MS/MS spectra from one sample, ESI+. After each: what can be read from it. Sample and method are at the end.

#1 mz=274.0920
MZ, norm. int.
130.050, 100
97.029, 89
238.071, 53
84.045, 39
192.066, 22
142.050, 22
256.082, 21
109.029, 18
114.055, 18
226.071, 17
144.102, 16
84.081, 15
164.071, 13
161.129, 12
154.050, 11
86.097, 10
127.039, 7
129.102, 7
Composition C11H16NO7+; not identified further. Class: Carboxylic acids and derivatives. (p = 0.99). tR 2.8 min.
Possible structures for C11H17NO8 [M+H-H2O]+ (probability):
N-Fructosyl pyroglutamate, O=C(O)C1CCC(=O)N1CC1(O)OC(CO)C(O)C1O (0.12)
O=C(O)C1CCC(=O)N1CC1(O)OCC(O)C(O)C1O (0.07)
O=C(CN1C(=O)CCC1C(=O)O)C(O)C(O)C(O)CO (0.04)
something else (0.77)
Peaks:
256.082: C11H14NO6+
238.071: C11H12NO5+
226.071: C10H12NO5+
192.066: C10H10NO3+
164.071: C9H10NO2+
154.050: C7H8NO3+
144.102: C7H14NO2+
142.050: C6H8NO3+
130.050: C5H8NO3+
127.039: C6H7O3+
114.055: C5H8NO2+
109.029: C6H5O2+
97.029: C5H5O2+
86.097: C5H12N+
84.081: C5H10N+
84.045: C4H6NO+

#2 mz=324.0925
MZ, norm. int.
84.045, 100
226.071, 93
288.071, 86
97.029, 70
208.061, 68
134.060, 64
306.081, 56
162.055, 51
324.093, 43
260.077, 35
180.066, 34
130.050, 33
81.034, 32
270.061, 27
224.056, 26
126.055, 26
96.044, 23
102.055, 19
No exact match. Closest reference: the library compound, O=CC(NC(CCC(=O)O)C(=O)O)C(O)C(O)C(O)CO ([M+H]+ 310.1133), shifted by +13.9793 (+O -H2). That gives C11H17NO10 ([M+H]+). The link is tentative. tR 2.8 min.
Peaks:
324.093: C11H18NO10+ (precursor)
306.081: C11H16NO9+
288.071: C11H14NO8+
270.061: C11H12NO7+
260.077: C10H14NO7+
226.071: C10H12NO5+
224.056: C10H10NO5+
208.061: C10H10NO4+
180.066: C9H10NO3+
130.050: C5H8NO3+
126.055: C6H8NO2+
102.055: C4H8NO2+
97.029: C5H5O2+
84.045: C4H6NO+

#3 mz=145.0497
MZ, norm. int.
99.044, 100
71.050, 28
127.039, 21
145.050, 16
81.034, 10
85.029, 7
Composition C6H9O4+; not identified further. (p = 1.00). tR 2.8 min.
Peaks:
145.050: C6H9O4+ (precursor)
127.039: C6H7O3+
99.044: C5H7O2+
85.029: C4H5O2+
81.034: C5H5O+
71.050: C4H7O+

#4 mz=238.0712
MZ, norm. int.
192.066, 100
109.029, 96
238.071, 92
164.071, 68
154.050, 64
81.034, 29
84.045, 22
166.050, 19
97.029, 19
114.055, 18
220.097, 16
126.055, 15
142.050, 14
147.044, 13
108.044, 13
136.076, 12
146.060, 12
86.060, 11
Composition C11H12NO5+; not identified further. Class: Carboxylic acids and derivatives. (p = 1.00). tR 2.8 min.
Peaks:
238.071: C11H12NO5+ (precursor)
192.066: C10H10NO3+
166.050: C8H8NO3+
164.071: C9H10NO2+
154.050: C7H8NO3+
147.044: C9H7O2+
146.060: C9H8NO+
142.050: C6H8NO3+
136.076: C8H10NO+
126.055: C6H8NO2+
114.055: C5H8NO2+
109.029: C6H5O2+
108.044: C6H6NO+
97.029: C5H5O2+
86.060: C4H8NO+
84.045: C4H6NO+
81.034: C5H5O+

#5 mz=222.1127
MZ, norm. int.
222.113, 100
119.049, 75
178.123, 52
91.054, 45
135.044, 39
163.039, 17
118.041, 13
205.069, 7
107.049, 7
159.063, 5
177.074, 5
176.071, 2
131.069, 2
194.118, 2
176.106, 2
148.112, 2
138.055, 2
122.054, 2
Composition C12H16NO3+; not identified further. (p = 1.00). tR 2.8 min.
Peaks:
222.113: C12H16NO3+ (precursor)
178.123: C11H16NO+
163.039: C9H7O3+
135.044: C8H7O2+
119.049: C8H7O+
118.041: C8H6O+•
107.049: C7H7O+
91.054: C7H7+

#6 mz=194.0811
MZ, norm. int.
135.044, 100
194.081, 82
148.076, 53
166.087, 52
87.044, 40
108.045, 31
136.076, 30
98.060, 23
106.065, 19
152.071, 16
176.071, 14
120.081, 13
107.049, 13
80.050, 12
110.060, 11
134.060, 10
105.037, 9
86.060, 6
Composition C10H12NO3+; not identified further. (p = 0.99). tR 2.8 min.
Peaks:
194.081: C10H12NO3+ (precursor)
176.071: C10H10NO2+
166.087: C9H12NO2+
152.071: C8H10NO2+
148.076: C9H10NO+
136.076: C8H10NO+
135.044: C8H7O2+
134.060: C8H8NO+
120.081: C8H10N+
110.060: C6H8NO+
108.045: C6H6NO+
107.049: C7H7O+
106.065: C7H8N+
98.060: C5H8NO+
87.044: C4H7O2+
86.060: C4H8NO+
80.050: C5H6N+

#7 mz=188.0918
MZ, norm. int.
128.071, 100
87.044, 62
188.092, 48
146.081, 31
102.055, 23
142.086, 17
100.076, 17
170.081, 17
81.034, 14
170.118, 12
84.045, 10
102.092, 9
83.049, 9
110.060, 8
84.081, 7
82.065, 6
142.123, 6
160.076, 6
Composition C8H14NO4+; not identified further. (p = 0.99). tR 2.8 min.
Peaks:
188.092: C8H14NO4+ (precursor)
170.081: C8H12NO3+
146.081: C6H12NO3+
142.086: C7H12NO2+
128.071: C6H10NO2+
110.060: C6H8NO+
102.092: C5H12NO+
102.055: C4H8NO2+
100.076: C5H10NO+
87.044: C4H7O2+
84.081: C5H10N+
84.045: C4H6NO+
83.049: C5H7O+
82.065: C5H8N+
81.034: C5H5O+

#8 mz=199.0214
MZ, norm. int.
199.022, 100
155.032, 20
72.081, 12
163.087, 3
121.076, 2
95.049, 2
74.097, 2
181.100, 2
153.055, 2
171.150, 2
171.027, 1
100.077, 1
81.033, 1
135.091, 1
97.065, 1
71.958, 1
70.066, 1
Composition C6H8NaO6+; not identified further. (p = 0.91). tR 2.8 min.
Possible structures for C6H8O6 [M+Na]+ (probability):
Ascorbic acid, O=C1OC(C(O)CO)C(O)=C1O (0.11)
1,1,1-propanetricarboxylic acid, CCC(C(=O)O)(C(=O)O)C(=O)O (0.03)
O=C1OC2COC(O)C(O)C2O1 (in silico) (0.03)
something else (0.83)
Peaks:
199.022: C6H8NaO6+ (precursor)
171.027: C5H8NaO5+
155.032: C5H8NaO4+
81.033: C5H5O+

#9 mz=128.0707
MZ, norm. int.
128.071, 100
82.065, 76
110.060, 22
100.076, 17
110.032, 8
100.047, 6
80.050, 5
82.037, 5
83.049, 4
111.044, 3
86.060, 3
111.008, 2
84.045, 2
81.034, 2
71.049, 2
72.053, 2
Composition C6H10NO2+; not identified further. (p = 1.00). tR 2.8 min.
Peaks:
128.071: C6H10NO2+ (precursor)
111.044: C6H7O2+
110.060: C6H8NO+
100.076: C5H10NO+
83.049: C5H7O+
82.065: C5H8N+
80.050: C5H6N+

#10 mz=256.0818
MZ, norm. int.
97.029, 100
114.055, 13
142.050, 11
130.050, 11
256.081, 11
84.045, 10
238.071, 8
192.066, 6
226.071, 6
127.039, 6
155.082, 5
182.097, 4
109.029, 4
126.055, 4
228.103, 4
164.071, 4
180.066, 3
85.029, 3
Composition C11H14NO6+; not identified further. Class: Carboxylic acids and derivatives. (p = 0.99). tR 2.9 min.
Peaks:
256.081: C11H14NO6+ (precursor)
238.071: C11H12NO5+
226.071: C10H12NO5+
192.066: C10H10NO3+
142.050: C6H8NO3+
130.050: C5H8NO3+
127.039: C6H7O3+
126.055: C6H8NO2+
114.055: C5H8NO2+
109.029: C6H5O2+
97.029: C5H5O2+
84.045: C4H6NO+

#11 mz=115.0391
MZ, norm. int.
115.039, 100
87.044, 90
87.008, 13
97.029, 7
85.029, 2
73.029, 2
Composition C5H7O3+; not identified further. (p = 1.00). tR 2.9 min.
Peaks:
115.039: C5H7O3+ (precursor)
97.029: C5H5O2+
87.044: C4H7O2+
87.008: C3H3O3+

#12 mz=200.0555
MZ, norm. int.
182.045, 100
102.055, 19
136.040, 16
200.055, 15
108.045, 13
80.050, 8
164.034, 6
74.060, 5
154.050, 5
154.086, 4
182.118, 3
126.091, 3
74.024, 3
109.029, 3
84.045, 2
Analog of 2,3,4-Trihydroxybenzoic acid (O=C(O)c1ccc(O)c(O)c1O); mass difference +29.0265, +CH3N. Likely C8H9NO5, observed as [M+H]+. The link is tentative. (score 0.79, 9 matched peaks). tR 2.9 min.
Peaks:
200.055: C8H10NO5+ (precursor)
182.045: C8H8NO4+
164.034: C8H6NO3+
154.050: C7H8NO3+
136.040: C7H6NO2+
109.029: C6H5O2+
108.045: C6H6NO+
84.045: C4H6NO+
80.050: C5H6N+

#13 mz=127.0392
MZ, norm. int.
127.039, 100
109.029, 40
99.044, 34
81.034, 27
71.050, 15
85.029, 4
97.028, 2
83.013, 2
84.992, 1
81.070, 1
Composition C6H7O3+; not identified further. (p = 1.00). tR 2.9 min.
Peaks:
127.039: C6H7O3+ (precursor)
109.029: C6H5O2+
99.044: C5H7O2+
97.028: C5H5O2+
85.029: C4H5O2+
81.034: C5H5O+
71.050: C4H7O+

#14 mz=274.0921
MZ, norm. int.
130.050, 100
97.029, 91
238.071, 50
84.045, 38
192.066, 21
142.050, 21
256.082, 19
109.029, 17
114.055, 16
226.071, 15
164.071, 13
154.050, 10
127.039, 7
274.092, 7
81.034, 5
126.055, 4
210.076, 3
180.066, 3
Composition C11H16NO7+; not identified further. Class: Carboxylic acids and derivatives. (p = 0.99). tR 2.9 min.
Possible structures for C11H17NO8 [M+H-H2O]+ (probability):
N-Fructosyl pyroglutamate, O=C(O)C1CCC(=O)N1CC1(O)OC(CO)C(O)C1O (0.12)
O=C(O)C1CCC(=O)N1CC1(O)OCC(O)C(O)C1O (0.07)
O=C(CN1C(=O)CCC1C(=O)O)C(O)C(O)C(O)CO (0.04)
something else (0.77)
Peaks:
274.092: C11H16NO7+ (precursor)
256.082: C11H14NO6+
238.071: C11H12NO5+
226.071: C10H12NO5+
192.066: C10H10NO3+
164.071: C9H10NO2+
154.050: C7H8NO3+
142.050: C6H8NO3+
130.050: C5H8NO3+
127.039: C6H7O3+
114.055: C5H8NO2+
109.029: C6H5O2+
97.029: C5H5O2+
84.045: C4H6NO+
81.034: C5H5O+

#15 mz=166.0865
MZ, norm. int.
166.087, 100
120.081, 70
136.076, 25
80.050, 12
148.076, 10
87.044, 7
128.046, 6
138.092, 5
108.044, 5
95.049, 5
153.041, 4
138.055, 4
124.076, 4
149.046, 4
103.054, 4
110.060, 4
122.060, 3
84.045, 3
Composition C9H12NO2+; not identified further. (p = 0.99). tR 2.9 min.
Peaks:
166.087: C9H12NO2+ (precursor)
148.076: C9H10NO+
138.092: C8H12NO+
138.055: C7H8NO2+
136.076: C8H10NO+
124.076: C7H10NO+
122.060: C7H8NO+
120.081: C8H10N+
110.060: C6H8NO+
108.044: C6H6NO+
103.054: C8H7+
95.049: C6H7O+
87.044: C4H7O2+
84.045: C4H6NO+
80.050: C5H6N+

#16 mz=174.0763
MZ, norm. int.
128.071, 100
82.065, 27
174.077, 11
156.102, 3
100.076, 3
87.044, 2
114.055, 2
Ion C7H12NO4+, likely [M+H]+ of C7H11NO4; structure open. Class: Carboxylic acids and derivatives. (p = 0.97). tR 2.9 min.
Peaks:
174.077: C7H12NO4+ (precursor)
128.071: C6H10NO2+
82.065: C5H8N+

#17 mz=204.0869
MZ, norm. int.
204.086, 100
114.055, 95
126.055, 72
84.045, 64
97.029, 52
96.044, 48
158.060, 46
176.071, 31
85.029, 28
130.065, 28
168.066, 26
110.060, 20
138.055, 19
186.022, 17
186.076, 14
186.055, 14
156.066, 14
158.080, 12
Composition C8H14NO5+; not identified further. Class: Organooxygen compounds. (p = 1.00). tR 2.9 min.
Peaks:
204.086: C8H14NO5+ (precursor)
186.076: C8H12NO4+
168.066: C8H10NO3+
158.080: C7H12NO3+
156.066: C7H10NO3+
138.055: C7H8NO2+
126.055: C6H8NO2+
114.055: C5H8NO2+
110.060: C6H8NO+
97.029: C5H5O2+
96.044: C5H6NO+
85.029: C4H5O2+
84.045: C4H6NO+

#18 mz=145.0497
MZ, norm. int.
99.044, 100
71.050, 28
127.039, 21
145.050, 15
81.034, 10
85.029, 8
Composition C6H9O4+; not identified further. (p = 1.00). tR 2.9 min.
Peaks:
145.050: C6H9O4+ (precursor)
127.039: C6H7O3+
99.044: C5H7O2+
85.029: C4H5O2+
81.034: C5H5O+
71.050: C4H7O+

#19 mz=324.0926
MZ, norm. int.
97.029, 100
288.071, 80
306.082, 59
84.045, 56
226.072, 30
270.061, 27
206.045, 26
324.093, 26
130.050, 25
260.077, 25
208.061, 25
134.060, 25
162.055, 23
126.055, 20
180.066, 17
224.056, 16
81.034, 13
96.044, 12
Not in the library, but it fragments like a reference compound (O=CC(NC(CCC(=O)O)C(=O)O)C(O)C(O)C(O)CO) offset by +13.9793 = +O -H2. Formula C11H17NO10, [M+H]+. The link is tentative. tR 2.9 min.
Peaks:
324.093: C11H18NO10+ (precursor)
306.082: C11H16NO9+
288.071: C11H14NO8+
270.061: C11H12NO7+
260.077: C10H14NO7+
226.072: C10H12NO5+
224.056: C10H10NO5+
208.061: C10H10NO4+
206.045: C10H8NO4+
180.066: C9H10NO3+
130.050: C5H8NO3+
126.055: C6H8NO2+
97.029: C5H5O2+
84.045: C4H6NO+

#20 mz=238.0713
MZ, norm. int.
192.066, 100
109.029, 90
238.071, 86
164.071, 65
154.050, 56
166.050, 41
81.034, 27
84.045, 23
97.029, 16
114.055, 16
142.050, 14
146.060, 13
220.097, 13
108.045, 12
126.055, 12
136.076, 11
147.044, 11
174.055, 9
Composition C11H12NO5+; not identified further. Class: Carboxylic acids and derivatives. (p = 1.00). tR 3.0 min.
Peaks:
238.071: C11H12NO5+ (precursor)
192.066: C10H10NO3+
174.055: C10H8NO2+
166.050: C8H8NO3+
164.071: C9H10NO2+
154.050: C7H8NO3+
147.044: C9H7O2+
146.060: C9H8NO+
142.050: C6H8NO3+
136.076: C8H10NO+
126.055: C6H8NO2+
114.055: C5H8NO2+
109.029: C6H5O2+
108.045: C6H6NO+
97.029: C5H5O2+
84.045: C4H6NO+
81.034: C5H5O+

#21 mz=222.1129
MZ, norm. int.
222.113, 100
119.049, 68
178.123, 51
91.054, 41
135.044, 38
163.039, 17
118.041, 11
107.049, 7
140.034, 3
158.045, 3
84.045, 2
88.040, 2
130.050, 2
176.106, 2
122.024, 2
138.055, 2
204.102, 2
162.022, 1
Composition C12H16NO3+; not identified further. (p = 1.00). tR 3.0 min.
Peaks:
222.113: C12H16NO3+ (precursor)
178.123: C11H16NO+
163.039: C9H7O3+
140.034: C6H6NO3+
135.044: C8H7O2+
119.049: C8H7O+
118.041: C8H6O+•
107.049: C7H7O+
91.054: C7H7+

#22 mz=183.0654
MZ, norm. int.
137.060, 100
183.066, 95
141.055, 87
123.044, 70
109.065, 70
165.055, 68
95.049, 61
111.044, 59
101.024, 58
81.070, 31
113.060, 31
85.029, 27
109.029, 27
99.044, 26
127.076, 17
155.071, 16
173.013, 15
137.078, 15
Composition C9H11O4+; not identified further. (p = 0.99). tR 3.0 min.
Peaks:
183.066: C9H11O4+ (precursor)
165.055: C9H9O3+
155.071: C8H11O3+
141.055: C7H9O3+
137.060: C8H9O2+
127.076: C7H11O2+
123.044: C7H7O2+
113.060: C6H9O2+
111.044: C6H7O2+
109.065: C7H9O+
109.029: C6H5O2+
101.024: C4H5O3+
99.044: C5H7O2+
95.049: C6H7O+
85.029: C4H5O2+
81.070: C6H9+

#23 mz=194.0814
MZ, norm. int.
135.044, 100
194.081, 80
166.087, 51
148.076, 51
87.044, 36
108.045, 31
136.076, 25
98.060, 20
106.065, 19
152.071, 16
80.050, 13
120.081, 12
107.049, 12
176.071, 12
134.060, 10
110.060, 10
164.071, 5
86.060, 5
Composition C10H12NO3+; not identified further. (p = 0.99). tR 3.0 min.
Peaks:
194.081: C10H12NO3+ (precursor)
176.071: C10H10NO2+
166.087: C9H12NO2+
164.071: C9H10NO2+
152.071: C8H10NO2+
148.076: C9H10NO+
136.076: C8H10NO+
135.044: C8H7O2+
134.060: C8H8NO+
120.081: C8H10N+
110.060: C6H8NO+
108.045: C6H6NO+
107.049: C7H7O+
106.065: C7H8N+
98.060: C5H8NO+
87.044: C4H7O2+
86.060: C4H8NO+
80.050: C5H6N+

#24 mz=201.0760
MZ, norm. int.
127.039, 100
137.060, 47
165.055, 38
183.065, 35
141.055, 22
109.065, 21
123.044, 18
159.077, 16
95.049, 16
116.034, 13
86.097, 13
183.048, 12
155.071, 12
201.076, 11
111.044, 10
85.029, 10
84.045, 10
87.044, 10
Formula only (level 4): C9H12O5, [M+H]+. tR 3.0 min.
Peaks:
201.076: C9H13O5+ (precursor)
183.065: C9H11O4+
165.055: C9H9O3+
155.071: C8H11O3+
141.055: C7H9O3+
137.060: C8H9O2+
127.039: C6H7O3+
123.044: C7H7O2+
111.044: C6H7O2+
109.065: C7H9O+
95.049: C6H7O+
87.044: C4H7O2+
85.029: C4H5O2+

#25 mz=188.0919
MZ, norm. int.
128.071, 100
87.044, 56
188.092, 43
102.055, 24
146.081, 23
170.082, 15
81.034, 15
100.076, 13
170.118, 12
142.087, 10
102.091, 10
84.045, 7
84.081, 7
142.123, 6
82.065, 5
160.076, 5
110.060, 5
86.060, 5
Composition C8H14NO4+; not identified further. (p = 0.99). tR 3.0 min.
Peaks:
188.092: C8H14NO4+ (precursor)
170.082: C8H12NO3+
146.081: C6H12NO3+
142.087: C7H12NO2+
128.071: C6H10NO2+
110.060: C6H8NO+
102.091: C5H12NO+
102.055: C4H8NO2+
100.076: C5H10NO+
87.044: C4H7O2+
86.060: C4H8NO+
84.081: C5H10N+
84.045: C4H6NO+
82.065: C5H8N+
81.034: C5H5O+

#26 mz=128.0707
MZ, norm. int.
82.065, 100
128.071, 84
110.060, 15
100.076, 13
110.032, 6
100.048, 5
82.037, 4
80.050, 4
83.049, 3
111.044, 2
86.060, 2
Composition C6H10NO2+; not identified further. (p = 1.00). tR 3.0 min.
Peaks:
128.071: C6H10NO2+ (precursor)
110.060: C6H8NO+
100.076: C5H10NO+
82.065: C5H8N+

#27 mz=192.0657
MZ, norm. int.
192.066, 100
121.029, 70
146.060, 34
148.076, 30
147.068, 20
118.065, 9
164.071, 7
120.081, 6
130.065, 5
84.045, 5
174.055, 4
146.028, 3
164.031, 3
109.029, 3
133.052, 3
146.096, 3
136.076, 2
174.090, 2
Composition C10H10NO3+; not identified further. Possibly formed in the source. (p = 0.99). tR 3.0 min.
Peaks:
192.066: C10H10NO3+ (precursor)
174.055: C10H8NO2+
164.071: C9H10NO2+
148.076: C9H10NO+
147.068: C9H9NO+•
146.060: C9H8NO+
130.065: C9H8N+
121.029: C7H5O2+
120.081: C8H10N+
118.065: C8H8N+
84.045: C4H6NO+

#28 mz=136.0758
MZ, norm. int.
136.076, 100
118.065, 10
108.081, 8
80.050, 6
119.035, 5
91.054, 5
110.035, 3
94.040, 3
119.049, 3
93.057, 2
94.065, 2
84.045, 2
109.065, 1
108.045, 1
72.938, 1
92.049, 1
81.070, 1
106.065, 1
Composition C8H10NO+; not identified further. (p = 1.00). tR 3.0 min.
Peaks:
136.076: C8H10NO+ (precursor)
119.049: C8H7O+
118.065: C8H8N+
109.065: C7H9O+
108.081: C7H10N+
108.045: C6H6NO+
106.065: C7H8N+
94.065: C6H8N+
93.057: C6H7N+•
92.049: C6H6N+
91.054: C7H7+
84.045: C4H6NO+
81.070: C6H9+
80.050: C5H6N+

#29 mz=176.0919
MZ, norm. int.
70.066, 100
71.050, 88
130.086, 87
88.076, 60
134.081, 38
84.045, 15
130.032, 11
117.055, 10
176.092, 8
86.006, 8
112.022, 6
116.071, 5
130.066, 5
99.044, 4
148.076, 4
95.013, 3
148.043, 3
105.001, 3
Ion C7H14NO4+, likely [M+H]+ of C7H13NO4; structure open. (p = 0.98). tR 3.0 min.
Possible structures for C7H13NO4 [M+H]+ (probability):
5-acetamido-2-hydroxypentanoic acid, CC(=O)NCCCC(O)C(=O)O (0.11)
2-acetamido-5-hydroxypentanoic acid, CC(=O)NC(CCCO)C(=O)O (in silico) (0.07)
something else (0.82)
Peaks:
176.092: C7H14NO4+ (precursor)
134.081: C5H12NO3+
130.086: C6H12NO2+
117.055: C5H9O3+
116.071: C5H10NO2+
99.044: C5H7O2+
88.076: C4H10NO+
84.045: C4H6NO+
71.050: C4H7O+
70.066: C4H8N+

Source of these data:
Organism: Solanum lycopersicum
Mass spectrometer: Q Exactive
Preparation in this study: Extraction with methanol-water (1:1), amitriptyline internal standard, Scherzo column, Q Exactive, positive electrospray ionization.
Material: Seed
Extract: methanol-water (1:1)
Method: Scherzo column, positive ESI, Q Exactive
Data set: Tomato Endophyte Positive Mode
Tags: Tomato, Endophyte
MassIVE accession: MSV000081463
